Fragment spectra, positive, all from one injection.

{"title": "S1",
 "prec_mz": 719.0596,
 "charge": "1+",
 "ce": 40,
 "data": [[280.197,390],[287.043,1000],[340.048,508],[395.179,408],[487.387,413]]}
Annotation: Unknown. RT = 7.3 min

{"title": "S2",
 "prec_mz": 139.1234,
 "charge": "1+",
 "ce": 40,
 "data": [[70.065,28,"C4H8N+ (loss of C4H7N)"],[84.081,11,"C5H10N+ (loss of C3H5N)"],[98.097,105,"C6H12N+ (loss of C2H3N)"],[110.084,15],[111.092,98,"C6H11N2+ (loss of C2H4)"],[139.123,1000,"precursor"]]}
Annotation: Composition C8H15N2+; not identified further. Confidence 1.00. RT = 7.4 min

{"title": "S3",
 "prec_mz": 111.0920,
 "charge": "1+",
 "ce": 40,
 "data": [[69.070,8],[70.040,9],[70.065,218,"C4H8N+ (loss of C2H3N)"],[78.999,10],[82.053,8],[83.060,12,"C4H7N2+ (loss of C2H4)"],[93.094,9],[101.867,8],[111.092,1000,"precursor"]]}
Annotation: Composition C6H11N2+; not identified further. Confidence 1.00. RT = 7.3 min

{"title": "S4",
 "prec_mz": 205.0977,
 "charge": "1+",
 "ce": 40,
 "data": [[118.065,250,"C8H8N+ (loss of C3H5NO2)"],[132.081,70,"C9H10N+ (loss of C2H3NO2)"],[142.066,33,"C10H8N+ (loss of CH5NO2)"],[144.081,149,"C10H10N+ (loss of CH3NO2)"],[146.061,721,"C9H8NO+ (loss of C2H5NO)"],[149.024,78],[159.092,102,"C10H11N2+ (loss of CH2O2)"],[170.061,65,"C11H8NO+ (loss of H2O + NH3)"],[188.071,1000,"C11H10NO2+ (loss of NH3)"]]}
Annotation: [M+H]+, C11H12N2O2, NC(Cc1c[nH]c2ccccc12)C(=O)O, Tryptophan [level 2] Alternative with the same formula: O=C(O)CNCc1c[nH]c2ccccc12. RT = 7.3 min

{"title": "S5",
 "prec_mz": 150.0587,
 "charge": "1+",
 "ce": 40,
 "data": [[56.050,797,"C3H6N+ (loss of C2H6O2S)"],[61.011,434,"C2H5S+ (loss of C3H7NO2)"],[65.039,72],[66.042,120],[74.024,81,"C2H4NO2+ (loss of C3H8S)"],[87.027,116,"C4H7S+ (loss of CH5NO2)"],[89.060,191],[102.055,226,"C4H8NO2+ (loss of CH4S)"],[104.053,1000,"C4H10NS+ (loss of CH2O2)"],[121.029,85],[121.040,84],[122.032,593],[122.043,199],[133.032,733,"C5H9O2S+ (loss of NH3)"]]}
Annotation: C5H11NO2S, [M+H]+: Methionine or an isomer (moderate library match). CSCCC(N)C(=O)O. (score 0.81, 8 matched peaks). RT = 7.3 min

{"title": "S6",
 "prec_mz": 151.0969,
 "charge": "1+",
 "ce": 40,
 "data": [[81.070,35],[89.060,1000,"C4H9O2+ (loss of C2H6O2)"],[93.070,49],[95.086,61],[105.070,36],[107.070,38],[109.065,35],[109.102,39],[123.035,31],[133.102,41],[135.915,32]]}
Annotation: C6H15O4+; most likely C6H14O4 as [M+H]+. No structure assigned. Class: Organooxygen compounds. Confidence 0.99. RT = 7.4 min.
Candidates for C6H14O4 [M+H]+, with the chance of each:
- Triethylene glycol, OCCOCCOCCO 51%
- none of these 49%

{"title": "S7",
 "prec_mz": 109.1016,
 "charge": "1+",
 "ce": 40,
 "data": [[67.054,721,"C5H7+ (loss of C3H6)"],[68.050,86],[81.070,287,"C6H9+ (loss of C2H4)"],[97.882,78],[109.102,1000,"precursor"]]}
Annotation: Composition C8H13+; not identified further. Confidence 0.98. RT = 7.4 min

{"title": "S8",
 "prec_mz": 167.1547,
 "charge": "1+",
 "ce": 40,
 "data": [[70.066,6,"C4H8N+ (loss of C6H11N)"],[98.097,14,"C6H12N+ (loss of C4H7N)"],[111.092,5,"C6H11N2+ (loss of C4H8)"],[122.097,6,"C8H12N+ (loss of C2H7N)"],[126.128,17,"C8H16N+ (loss of C2H3N)"],[138.116,18],[139.123,59,"C8H15N2+ (loss of C2H4)"],[167.155,1000,"precursor"]]}
Annotation: Composition C10H19N2+; not identified further. Confidence 1.00. RT = 7.3 min

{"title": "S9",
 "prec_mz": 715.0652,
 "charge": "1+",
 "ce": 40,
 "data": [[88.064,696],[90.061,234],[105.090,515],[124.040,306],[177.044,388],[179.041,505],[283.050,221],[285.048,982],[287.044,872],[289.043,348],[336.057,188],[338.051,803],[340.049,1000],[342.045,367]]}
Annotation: No confident match or formula. RT = 7.3 min

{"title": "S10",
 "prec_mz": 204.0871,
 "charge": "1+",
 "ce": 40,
 "data": [[60.081,134,"C3H10N+"],[84.045,153,"C4H6NO+"],[85.029,1000,"C4H5O2+"],[98.060,108,"C5H8NO+"],[101.080,97],[118.066,87],[126.055,251,"C6H8NO2+ (loss of C2H6O3)"],[138.055,405,"C7H8NO2+ (loss of CH6O3)"],[144.066,213,"C6H10NO3+ (loss of C2H4O2)"],[145.050,124,"C6H9O4+ (loss of C2H5NO)"],[146.061,272],[158.130,99],[188.071,427],[204.088,84,"precursor"]]}
Annotation: Composition C8H14NO5+; not identified further. Confidence 0.99. RT = 7.4 min

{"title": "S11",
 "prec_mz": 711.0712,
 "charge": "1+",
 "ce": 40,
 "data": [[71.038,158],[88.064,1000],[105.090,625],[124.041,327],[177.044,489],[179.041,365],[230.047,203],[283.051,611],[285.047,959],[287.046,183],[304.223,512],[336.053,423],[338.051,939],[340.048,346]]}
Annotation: Unknown. RT = 7.3 min

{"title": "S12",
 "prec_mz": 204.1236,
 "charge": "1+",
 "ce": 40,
 "data": [[60.081,112,"C3H10N+"],[84.045,236,"C4H6NO+"],[85.029,1000,"C4H5O2+"],[98.060,120,"C5H8NO+"],[118.065,168,"C8H8N+ (loss of CH10O4)"],[126.055,343,"C6H8NO2+ (loss of C3H10O2)"],[138.055,527,"C7H8NO2+ (loss of C2H10O2)"],[144.066,266,"C6H10NO3+ (loss of C3H8O)"],[144.081,129],[145.050,117,"C6H9O4+ (loss of C3H9N)"],[146.060,591],[158.129,137],[188.071,739],[204.122,210,"precursor"]]}
Annotation: Composition C9H18NO4+; not identified further. Confidence 1.00. RT = 7.3 min.
Candidates, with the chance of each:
- Acetylcarnitine, CC(=O)OC(CC(=O)O)C[N+](C)(C)C as [M+H]+ 11%
- 4-acetyloxy-4-oxo-1-(trimethylazaniumyl)butan-2-olate, CC(=O)OC(=O)CC([O-])C[N+](C)(C)C as [M+H]+ 3%
- none of these 86%

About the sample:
Mass spectrometer: Thermo Q Exactive HF-X Orbitrap
Study design: Mice were infected intraperitoneally with Escherichia coli and serum was collected 48 hours later to study changes in microbial metabolites. Infected mice are compared with uninfected controls by non-targeted metabolomics.
Method: positive ion data-dependent MS/MS
Run type: pooled QC
Run details: material: Blood (serum); chromatography: HILIC; SeQuant ZIC- pHILIC (150 x 2.1mm,5um)
Study: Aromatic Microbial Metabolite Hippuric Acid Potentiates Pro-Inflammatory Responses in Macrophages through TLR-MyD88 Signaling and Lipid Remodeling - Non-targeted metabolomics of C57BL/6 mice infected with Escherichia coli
